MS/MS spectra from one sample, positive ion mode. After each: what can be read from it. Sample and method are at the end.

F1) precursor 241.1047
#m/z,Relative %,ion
95.0492,11,C6H7O+
99.0443,11,C5H7O2+
105.0337,9,C7H5O+
109.0649,8,C7H9O+
151.0389,8,
167.0706,9,C9H11O3+ (CH7NaO2 lost)
199.0639,9,
217.0757,9,
223.0959,9,
241.1048,100,precursor
Best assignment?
Ion formula C10H18NaO5+; adduct and structure open. Another ion of the same compound would help confirm this. Observed at 1.0 min.

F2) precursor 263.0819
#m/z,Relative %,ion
125.0960,16,
143.1068,31,
169.0865,12,
193.1223,18,
199.0640,94,
211.1325,12,
217.0746,100,
227.0591,28,
229.1066,12,
245.0692,87,C9H19KO3P+ (H2O lost)
Identity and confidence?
Best formula C9H21O4P as [M+K]+; not identified further. Observed at 1.0 min.

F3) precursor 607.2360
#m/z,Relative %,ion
87.0441,24,C4H7O2+
89.0599,16,C4H9O2+
189.0522,69,C9H10NaO3+
190.0587,14,
307.1144,9,C14H20NaO6+
323.1462,22,C15H24NaO6+
444.1739,9,C22H29NaO8+•
445.1830,55,C22H30NaO8+
446.1862,11,
607.2368,100,precursor
What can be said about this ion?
Likely formula C28H40O13 ([M+Na]+, ion C28H40NaO13+). Observed at 2.0 min.
Possible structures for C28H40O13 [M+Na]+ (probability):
- 9% COc1cc(CC(CO)C(COC2OC(CO)C(O)C(O)C2O)Cc2cc(OC)c(O)c(OC)c2)cc(OC)c1O
- 8% COc1cc(CC(CO)C(CO)Cc2cc(OC)c(OC3OC(CO)C(O)C(O)C3O)c(OC)c2)cc(OC)c1O
- 4% COCC(Cc1cc(OC)c(O)c(OC)c1)C(COC1OC(CO)C(O)C(O)C1O)Cc1cc(O)c(O)c(OC)c1
- 79% something else

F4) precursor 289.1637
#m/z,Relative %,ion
99.0441,39,C5H7O2+
109.0648,35,C7H9O+
121.0648,76,C8H9O+
147.1169,43,C11H15+
193.1224,41,C12H17O2+ (C2H8O4 lost)
207.1381,45,C13H19O2+ (CH6O4 lost)
209.1537,86,C13H21O2+ (CH4O4 lost)
217.1226,100,C14H17O2+ (H8O4 lost)
235.1329,86,C14H19O3+ (3 H2O lost)
253.1434,43,C14H21O4+ (2 H2O lost)
Which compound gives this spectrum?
Likely formula C14H24O6 ([M+H]+, ion C14H25O6+). Observed at 2.1 min.
Possible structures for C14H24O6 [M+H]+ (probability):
- 20% 3,10-dihydroxy-4,9-dimethyldodec-6-enedioic acid, CC(CC=CCC(C)C(O)CC(=O)O)C(O)CC(=O)O
- 80% something else

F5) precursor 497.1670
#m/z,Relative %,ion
127.0390,7,C6H7O3+
133.1012,12,C10H13+
137.0960,7,C9H13O+
151.0390,100,C8H7O3+
152.0422,8,
153.0546,8,C8H9O3+
169.0496,14,C8H9O4+
185.0807,16,C9H13O4+
191.1430,23,C13H19O+
295.0804,7,C14H15O7+
Which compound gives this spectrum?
Likely formula C23H28O12 ([M+H]+, ion C23H29O12+). Class: Tannins. Observed at 2.4 min.
Possible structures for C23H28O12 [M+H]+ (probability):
- 52% COc1cc(C(=O)OCC2OC(Oc3cc(OC)c(OC)c(OC)c3)C(O)C(O)C2O)ccc1O
- 48% something else

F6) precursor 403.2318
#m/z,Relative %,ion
81.0700,33,C6H9+
95.0855,34,C7H11+
99.0441,33,C5H7O2+
123.0804,100,
125.0961,40,
141.0909,33,C8H13O2+
151.0753,37,C9H11O2+
217.1434,37,C11H21O4+
243.1224,54,C12H19O5+
385.2222,37,C20H33O7+ (H2O lost)
Best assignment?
Formula C20H34O8 ([M+H]+), rings plus double bonds: 4. No structure assigned. Observed at 2.8 min.

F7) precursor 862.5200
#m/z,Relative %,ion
57.0703,12,C4H9+
71.0860,13,C5H11+
73.0287,9,C3H5O2+
89.0598,25,C4H9O2+
133.0856,19,C6H13O3+
180.9896,100,C4H6O6P+
237.0531,18,
255.2319,10,C16H31O2+
293.1156,14,
423.2507,24,
Annotation?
Likely formula C20H39O7P ([2M+NH4]+, ion C40H82NO14P2+). Class: Organic phosphonic acids and derivatives. Another ion of the same compound would help confirm this. Observed at 4.7 min.

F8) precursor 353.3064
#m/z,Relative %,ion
57.0704,80,C4H9+
69.0703,39,C5H9+
71.0860,56,C5H11+
81.0701,57,C6H9+
85.1015,35,C6H13+
95.0856,73,C7H11+
107.0856,41,C8H11+
121.1013,57,
335.2945,100,C22H39O2+ (H2O lost)
336.2993,33,
What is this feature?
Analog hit: FA 18:1 | [M+H]+ | delta +70.0419 | +C4H6O. So [M+H]+ of C22H40O3. Treat the relationship as a lead only. Observed at 5.2 min.

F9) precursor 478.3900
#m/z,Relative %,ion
57.0705,31,C4H9+
69.0703,14,C5H9+
81.0700,19,C6H9+
95.0857,26,C7H11+
109.1012,21,C8H13+
129.0913,31,C7H13O2+
153.0910,100,C9H13O2+
365.1781,17,
415.3569,51,C28H47O2+ (CH5NO2 lost)
461.3612,20,C29H49O4+ (NH3 lost)
What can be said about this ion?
Tentative composition C29H52NO4+. Observed at 5.6 min.

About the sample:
Species: Homo sapiens
Mass spectrometer: Q Exactive
Extract: ethanol-water (9:1)
Method: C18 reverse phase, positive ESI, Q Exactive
Time: day 6
Material: arm skin swab
Keywords: SEED, untargeted metabolomics, fecal
